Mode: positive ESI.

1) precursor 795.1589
strong (>30%): 177.054 [C10H9O3+] 409.073 410.073
medium (5-30%): 129.061 145.026 [C7H6NaO2+] 199.018 199.037 228.029 233.024 233.061 249.974 260.981 265.154 [C17H22NaO+] 268.991 284.100 287.042 290.992 293.093 296.923 319.084 [C9H19O12+] 358.957 [C4H7O19+] 407.027 410.122 427.077 430.056 493.940 540.233 569.513 575.916 738.063 739.058
weak (<5%): 549.887
Annotation: Composition C32H36NaO22+; not identified further. Class: Organooxygen compounds. Confidence 0.97. Observed at 1.5 min.

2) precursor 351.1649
strong (>30%): 177.054 [C10H9O3+] 351.167 [precursor]
medium (5-30%): 117.031 145.027 [C9H5O2+] 149.059 [C9H9O2+] 175.118 [C6H15N4O2+] 178.057
weak (<5%): 118.048 146.021 146.028 158.088 162.034 292.116 [C15H18NO5+] 303.104 334.143
Annotation: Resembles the [M+H]+ spectrum of Feruloyl agmatine (COc1cc(C=CC(=O)NCCCCN=C(N)N)ccc1O, m/z 307.1765); the precursor differs by +CO2. Formula C16H22N4O5, [M+H]+. The formula is firmer than the structure. Observed at 1.5 min.

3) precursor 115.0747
strong (>30%): 115.075 [precursor]
medium (5-30%): 79.053 [C6H7+] 97.063 [C6H9O+] 104.011
weak (<5%): 108.953
Annotation: Likely formula C6H10O2 ([M+H]+, ion C6H11O2+). Confidence 0.92. Observed at 1.5 min.
Chance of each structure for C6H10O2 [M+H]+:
Gamma-Caprolactone, CCC1CCC(=O)O1, p=0.30
5-methyl-3-methylideneoxolan-2-ol, C=C1CC(C)OC1O, p=0.03
other, p=0.67

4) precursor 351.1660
strong (>30%): 177.053 [C10H9O3+] 351.165 [precursor]
medium (5-30%): 145.029 [C9H5O2+] 175.119 [C6H15N4O2+]
weak (<5%): 85.030 105.053 106.071 130.064 [C9H8N+] 158.075 158.090 176.091 [C7H14NO4+] 176.133 178.055 201.099 202.083 292.117 [C15H18NO5+] 308.016 333.153 [C16H21N4O4+] 334.102 335.147 349.082
Annotation: Likely formula C16H22N4O5 ([M+H]+, ion C16H23N4O5+). Class: Carboxylic acids and derivatives. Confidence 0.95. Observed at 1.5 min.
Chance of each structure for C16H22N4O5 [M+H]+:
COc1cc(C=CC(=O)NC(CCCNC(=N)N)C(=O)O)ccc1O (in silico), p=0.20
COc1ccc(C=CC(=O)NC(CCCN=C(N)N)C(=O)O)cc1O, p=0.06
other, p=0.74

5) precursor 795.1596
strong (>30%): 177.054 [C10H9O3+] 233.027 409.073
medium (5-30%): 145.024 [C7H6NaO2+] 178.063 187.019 [C5H8NaO6+] 199.036 [C10H8NaO3+] 363.065 410.074 411.079 412.082 607.141
weak (<5%): 124.989 146.030 171.027 177.029 [C11H6NaO+] 179.061 200.041 224.024 245.058 251.053 276.057 289.847 291.003 293.023 335.025 [C11H11O12+] 354.026 367.106 400.051 406.088 428.085 443.048 466.946 597.031 635.092 [C27H23O18+] 778.139
Annotation: Composition C32H36NaO22+; not identified further. Class: Organooxygen compounds. Confidence 0.97. Observed at 1.5 min.

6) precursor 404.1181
strong (>30%): 177.055 [C10H9O3+]
medium (5-30%): 117.031 145.028 [C9H5O2+] 157.066 [C11H9O+] 178.059 200.020 [C7H6NO6+] 251.023 259.103 260.109 261.079 [C7H17O10+] 265.084 277.119
weak (<5%): 143.998 151.035 156.108 162.021 163.044 177.157 214.047 223.133 [C13H19O3+] 239.001 266.009 269.033 275.992 299.058 [C9H15O11+] 317.030 339.039 344.127 346.950 388.151
Annotation: Composition C16H22NO11+; not identified further. Another ion of the same compound would help confirm this. Confidence 0.94. Observed at 1.7 min.

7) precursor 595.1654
strong (>30%): 577.152 [C27H29O14+] 595.165 [precursor]
medium (5-30%): 177.056 295.057 [C17H11O5+] 297.075 307.063 [C11H15O10+] 308.067 309.075 [C18H13O5+] 321.078 [C12H17O10+] 325.069 [C18H13O6+] 326.080 337.073 [C12H17O11+] 349.076 [C13H17O11+] 355.081 [C19H15O7+] 363.091 365.106 [C14H21O11+] 379.078 391.078 403.082 [C16H19O12+] 409.090 415.245 427.104 439.108 [C16H23O14+] 457.116 [C16H25O15+] 458.116 475.124 [C23H23O11+] 481.103 499.123 [C25H23O11+] 511.119 [C26H23O11+] 529.136 [C26H25O12+] 541.130 [C27H25O12+] 559.142 [C27H27O13+] 578.164
weak (<5%): 351.087 [C20H15O6+] 476.115 523.125 [C27H23O11+]
Annotation: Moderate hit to Vicenin 2, O=c1cc(-c2ccc(O)cc2)oc2c(C3OC(CO)C(O)C(O)C3O)c(O)c(C3OC(CO)C(O)C(O)C3O)c(O)c12; C27H30O15 as [M+H]+. The formula is firmer than the structure. Class: Phenylpropanoids and polyketides > Flavonoids. Observed at 1.8 min.

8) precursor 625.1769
strong (>30%): 319.080 [C16H15O7+] 367.082 [C20H15O7+] 409.086 487.124 589.160 607.168 [C28H31O15+] 625.176 [precursor]
medium (5-30%): 128.065 151.040 266.156 273.069 325.074 [C11H17O11+] 331.084 [C10H19O12+] 337.073 [C12H17O11+] 338.068 339.086 [C19H15O6+] 355.080 [C19H15O7+] 356.080 361.104 383.111 [C21H19O7+] 421.094 [C16H21O13+] 423.106 429.165 463.102 465.178 [C23H29O10+] 469.114 [C17H25O15+] 481.119 [C18H25O15+] 486.984 505.135 [C24H25O12+] 511.132 [C19H27O16+] 541.142 559.150 571.142 [C28H27O13+] 608.161 609.169 622.031
Annotation: Composition C28H33O16+; not identified further. Confidence 0.98. Observed at 1.9 min.

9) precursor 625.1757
strong (>30%): 325.076 [C11H17O11+] 337.066 355.081 [C19H15O7+] 367.074 [C9H19O15+] 385.096 [C13H21O13+] 409.091 487.117 [C24H23O11+] 505.135 [C24H25O12+] 589.157 [C28H29O14+] 607.174 625.176 [precursor]
medium (5-30%): 145.035 176.006 284.072 306.055 327.086 [C18H15O6+] 338.078 350.078 352.054 356.071 377.127 [C12H25O13+] 379.074 [C10H19O15+] 380.089 381.106 410.109 411.113 [C15H23O13+] 421.087 433.094 [C17H21O13+] 488.126 511.197 541.121 [C23H25O15+] 553.129 [C28H25O12+] 571.151 590.155 608.158 622.026
Annotation: Composition C28H33O16+; not identified further. Confidence 0.99. Observed at 1.9 min.

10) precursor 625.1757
strong (>30%): 355.078 [C19H15O7+] 409.090 487.121 [C24H23O11+] 607.160 [C28H31O15+] 625.176 [precursor]
medium (5-30%): 310.047 325.068 [C18H13O6+] 337.075 [C12H17O11+] 343.082 [C18H15O7+] 356.089 364.094 367.079 [C20H15O7+] 369.089 [C9H21O15+] 381.090 [C10H21O15+] 385.089 [C20H17O8+] 391.078 393.097 396.117 422.091 433.090 439.103 [C16H23O14+] 451.106 [C17H23O14+] 469.106 471.116 [C20H23O13+] 475.084 [C22H19O12+] 488.120 505.135 [C24H25O12+] 511.140 [C23H27O13+] 529.130 [C26H25O12+] 542.136 553.127 [C28H25O12+] 559.143 [C27H27O13+] 571.146 [C28H27O13+] 589.153 [C28H29O14+] 608.174 622.029
Annotation: Composition C28H33O16+; not identified further. Confidence 1.00. Observed at 2.0 min.

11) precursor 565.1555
strong (>30%): 283.061 [C16H11O5+] 313.070 [C17H13O6+] 337.071 [C19H13O6+] 433.113 [C21H21O10+] 565.154 [precursor]
medium (5-30%): 284.067 295.063 [C10H15O10+] 309.075 [C18H13O5+] 314.075 323.089 [C19H15O5+] 338.077 349.070 367.081 [C20H15O7+] 379.082 397.092 [C21H17O8+] 415.101 [C21H19O9+] 416.107 434.117
weak (<5%): 267.067 270.053 271.054 285.073 297.073 308.064 310.081 315.077 350.076 351.087 361.070 368.081 380.086 398.097 435.123
Annotation: Composition C26H29O14+; not identified further. Class: Flavonoids. Confidence 1.00. Observed at 2.2 min.

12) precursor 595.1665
strong (>30%): 287.055 [C15H11O6+]
medium (5-30%): 85.024 163.067 288.055 289.059 310.047 313.067 [C17H13O6+] 326.140 343.082 [C18H15O7+] 445.115 449.116 463.120 [C22H23O11+] 464.128 508.956 595.161 [precursor]
weak (<5%): 207.069 227.075 253.036 257.067 263.004 [C8H7O10+] 296.076 299.086 315.014 315.077 328.062 332.077 338.097 344.176 371.096 [C16H19O10+] 390.293 427.100 [C22H19O9+] 457.124 463.091 465.154 507.056 532.170
Annotation: Composition C27H31O15+; not identified further. Class: Flavonoids. Confidence 0.99. Observed at 2.4 min.

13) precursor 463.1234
strong (>30%): 343.081 [C18H15O7+] 463.124 [precursor]
medium (5-30%): 215.030 299.060 [C9H15O11+] 313.072 [C17H13O6+] 314.084 324.057 325.069 [C18H13O6+] 327.084 [C18H15O6+] 328.053 329.055 344.087 353.100 [C20H17O6+] 367.081 [C20H15O7+] 397.094 409.088 [C22H17O8+] 427.099 [C22H19O9+] 428.111 445.114 [C22H21O10+] 446.119
weak (<5%): 151.036 163.079 173.057 203.022 243.062 [C14H11O4+] 247.040 272.075 283.088 300.057 301.071 [C16H13O6+] 315.075 339.085 [C19H15O6+] 373.093 [C19H17O8+] 374.095 381.097 [C21H17O7+] 447.115
Annotation: Composition C22H23O11+; not identified further. Class: Flavonoids. Confidence 1.00. Observed at 2.5 min.

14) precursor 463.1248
strong (>30%): 463.124 [precursor]
medium (5-30%): 313.071 [C17H13O6+] 314.076 343.083 [C18H15O7+] 427.105 445.113 [C22H21O10+]
weak (<5%): 147.024 160.042 207.088 207.966 285.073 [C16H13O5+] 298.052 300.069 311.057 312.070 315.086 [C17H15O6+] 325.070 [C18H13O6+] 328.061 344.081 353.081 355.085 357.107 359.381 367.078 [C20H15O7+] 381.098 [C21H17O7+] 385.095 397.019 397.096 401.060 409.091 [C22H17O8+] 411.003 425.106 [C19H21O11+] 426.049 427.063 428.108 443.231
Annotation: Composition C22H23O11+; not identified further. Class: Flavonoids. Confidence 0.99. Observed at 2.5 min.

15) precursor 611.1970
strong (>30%): 303.086 [C16H15O6+]
medium (5-30%): 85.027 [C4H5O2+] 129.054 [C6H9O3+] 147.065 [C6H11O4+] 153.018 [C7H5O4+] 177.055 [C10H9O3+] 301.071 304.090 345.097 [C18H17O7+] 413.123 [C22H21O8+] 431.132 [C22H23O9+] 449.143 [C22H25O10+] 465.139 [C22H25O11+]
weak (<5%): 195.029 [C9H7O5+] 263.055 [C13H11O6+] 281.067 305.093 369.097 [C20H17O7+] 450.150 463.126 466.142
Annotation: Hesperidin, C28H34O15, [M+H]+, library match (level 2). SMILES COc1ccc(C2CC(=O)c3c(O)cc(OC4OC(COC5OC(C)C(O)C(O)C5O)C(O)C(O)C4O)cc3O2)cc1O A positional isomer or stereoisomer could give the same spectrum. Compound class: Phenylpropanoids and polyketides / Flavonoids. Observed at 2.8 min.

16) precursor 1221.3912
strong (>30%): 303.086 [C16H15O6+] 611.198
medium (5-30%): 129.054 [C6H9O3+] 153.018 [C7H5O4+] 177.055 [C10H9O3+] 195.029 [C9H7O5+] 263.055 [C13H11O6+] 281.065 [C13H13O7+] 304.089 345.098 [C18H17O7+] 413.121 [C22H21O8+] 431.132 [C22H23O9+] 449.143 [C22H25O10+] 465.138 [C22H25O11+] 466.141 612.203
weak (<5%): 85.028 147.065 [C6H11O4+] 179.033 219.028 301.070 327.091 369.096 [C20H17O7+] 395.116 432.145 450.148 595.201 757.257 758.260
Annotation: Composition C56H69O30+; not identified further. Class: Flavonoids. Confidence 1.00. Observed at 2.8 min.
Chance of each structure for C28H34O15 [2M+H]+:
Hesperidin, COc1ccc(C2CC(=O)c3c(O)cc(OC4OC(COC5OC(C)C(O)C(O)C5O)C(O)C(O)C4O)cc3O2)cc1O, p=0.30
Neohesperidin, COc1ccc(C2CC(=O)c3c(O)cc(OC4OC(CO)C(O)C(O)C4OC4OC(C)C(O)C(O)C4O)cc3O2)cc1O, p=0.15
Clematin, COc1cc(C2CC(=O)c3c(O)cc(OC4OC(COC5OC(C)C(O)C(O)C5O)C(O)C(O)C4O)cc3O2)ccc1O, p=0.04
other, p=0.51

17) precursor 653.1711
strong (>30%): 347.076 [C17H15O8+]
medium (5-30%): 127.039 [C6H7O3+] 271.080 [C12H15O7+] 332.053 348.077
weak (<5%): 85.026 103.038 [C4H7O3+] 145.048 261.015 289.094 301.032 315.046 333.050 337.109 349.078 389.096
Annotation: Composition C29H33O17+; not identified further. Confidence 1.00. Observed at 2.9 min.

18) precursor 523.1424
strong (>30%): 175.038 [C10H7O3+] 207.065 [C11H11O4+]
medium (5-30%): 208.071 369.111
weak (<5%): 109.027 109.099 119.052 133.027 147.045 151.039 179.065 198.961 207.869 219.171 257.206 289.054 351.106 472.115 498.504 498.984 507.503 521.320
Annotation: Likely formula C24H26O13 ([M+H]+, ion C24H27O13+). Class: Organooxygen compounds. Confidence 0.95. Observed at 3.0 min.

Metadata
Organism or sample type: Citrus sinensis
MS platform: maXis 4G
Sample: extract: ethanol (100%); material: leaf
Title: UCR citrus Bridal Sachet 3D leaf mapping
Tags: citrus, orange, HLB, greening, leaf
Accession: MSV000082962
